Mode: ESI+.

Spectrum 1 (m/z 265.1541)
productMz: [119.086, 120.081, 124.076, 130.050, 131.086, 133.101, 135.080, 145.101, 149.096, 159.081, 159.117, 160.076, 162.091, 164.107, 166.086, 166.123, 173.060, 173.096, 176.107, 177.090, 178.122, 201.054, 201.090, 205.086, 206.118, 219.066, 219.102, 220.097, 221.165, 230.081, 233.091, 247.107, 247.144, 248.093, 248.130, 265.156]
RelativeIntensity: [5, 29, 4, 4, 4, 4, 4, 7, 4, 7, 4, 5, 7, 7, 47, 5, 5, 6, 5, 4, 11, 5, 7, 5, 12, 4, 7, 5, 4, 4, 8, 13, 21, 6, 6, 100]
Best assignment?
Ion formula C14H21N2O3+; adduct and structure open. (p = 0.98). Retention time: 3.3 min.

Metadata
Source given for the study: environmental samples
Mass spectrometer: Q Exactive
Preparation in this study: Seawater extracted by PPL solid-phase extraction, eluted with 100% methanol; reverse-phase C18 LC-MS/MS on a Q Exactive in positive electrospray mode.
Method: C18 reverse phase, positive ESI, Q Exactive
Material: seawater dissolved organic matter
Extract: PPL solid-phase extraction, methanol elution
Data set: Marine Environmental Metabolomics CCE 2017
